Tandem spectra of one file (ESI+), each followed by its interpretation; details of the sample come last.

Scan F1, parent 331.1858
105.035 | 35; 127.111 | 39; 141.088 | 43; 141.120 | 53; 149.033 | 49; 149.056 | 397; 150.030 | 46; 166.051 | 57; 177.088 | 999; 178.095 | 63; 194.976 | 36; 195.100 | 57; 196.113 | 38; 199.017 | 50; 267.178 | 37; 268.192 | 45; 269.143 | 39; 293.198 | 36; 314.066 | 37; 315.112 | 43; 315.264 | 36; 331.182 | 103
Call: Ion formula C18H28NaO4+; adduct and structure open. Eluted at 4.3 min.
Assigned peaks: 141.088: C6H14NaO2+; 149.056: C7H10NaO2+; 177.088: C9H14NaO2+

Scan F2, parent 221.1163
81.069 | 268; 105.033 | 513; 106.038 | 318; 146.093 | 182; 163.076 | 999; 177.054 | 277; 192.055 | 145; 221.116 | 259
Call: Ion formula C13H17O3+; adduct and structure open. Eluted at 5.3 min.
Assigned peaks: 81.069: C6H9+; 105.033: C7H5O+; 163.076: C10H11O2+; 177.054: C10H9O3+; 221.116: precursor

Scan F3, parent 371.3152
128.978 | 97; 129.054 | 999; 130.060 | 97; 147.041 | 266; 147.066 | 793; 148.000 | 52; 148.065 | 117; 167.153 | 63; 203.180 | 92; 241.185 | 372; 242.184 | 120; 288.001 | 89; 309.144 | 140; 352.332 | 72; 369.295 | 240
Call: Ion formula C22H43O4+; adduct and structure open. Eluted at 8.4 min.
Assigned peaks: 129.054: C6H9O3+; 147.066: C6H11O4+; 203.180: C15H23+

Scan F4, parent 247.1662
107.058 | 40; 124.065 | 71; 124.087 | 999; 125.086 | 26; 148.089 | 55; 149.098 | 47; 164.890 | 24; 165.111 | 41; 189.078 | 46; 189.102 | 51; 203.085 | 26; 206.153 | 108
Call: Ion formula C12H19N6+; adduct and structure open. Eluted at 9.9 min.
Assigned peaks: 124.087: C6H10N3+; 148.089: C8H10N3+

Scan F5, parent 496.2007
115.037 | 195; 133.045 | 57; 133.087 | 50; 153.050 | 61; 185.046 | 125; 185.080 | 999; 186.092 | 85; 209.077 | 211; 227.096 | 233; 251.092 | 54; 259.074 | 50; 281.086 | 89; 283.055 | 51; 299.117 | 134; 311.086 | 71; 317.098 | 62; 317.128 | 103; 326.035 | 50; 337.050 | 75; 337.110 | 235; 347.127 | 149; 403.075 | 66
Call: Ion formula C20H34NO13+; adduct and structure open. Eluted at 2.2 min.
Assigned peaks: 133.087: C6H13O3+; 185.046: C8H9O5+; 185.080: C9H13O4+; 186.092: C12H12NO+; 251.092: C13H15O5+; 259.074: C18H11O2+; 281.086: C10H17O9+; 326.035: C9H12NO12+; 337.110: C13H21O10+

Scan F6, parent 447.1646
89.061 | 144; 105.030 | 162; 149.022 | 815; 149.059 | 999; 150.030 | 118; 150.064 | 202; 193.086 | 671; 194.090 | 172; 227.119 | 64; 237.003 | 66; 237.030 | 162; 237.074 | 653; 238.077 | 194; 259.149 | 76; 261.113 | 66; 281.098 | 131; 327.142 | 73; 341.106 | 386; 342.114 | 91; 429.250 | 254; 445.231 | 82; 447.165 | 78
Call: Ion C23H27O9+, likely [M+H]+ of C23H26O9; structure open. Eluted at 4.6 min.
Chance of each structure for C23H26O9 [M+H]+: O=C(OCCOCCOC(=O)c1ccccc1C(=O)OCCOCCO)c1ccccc1 (in silico): 0.22; not listed: 0.78
Assigned peaks: 89.061: C4H9O2+; 149.022: C8H5O3+; 149.059: C9H9O2+; 193.086: C11H13O3+; 237.074: C12H13O5+; 259.149: C20H19+; 261.113: C15H17O4+; 281.098: C21H13O+; 327.142: C16H23O7+; 341.106: C19H17O6+; 447.165: precursor

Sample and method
Organism: Homo sapiens
Instrument: maXis
Run details: clinical group: deceased; treatment: decomposition of donor body outdoors; method: reverse phase C18, positive ESI, maXis II; material: skin swab; extract: 80% methanol
Dataset: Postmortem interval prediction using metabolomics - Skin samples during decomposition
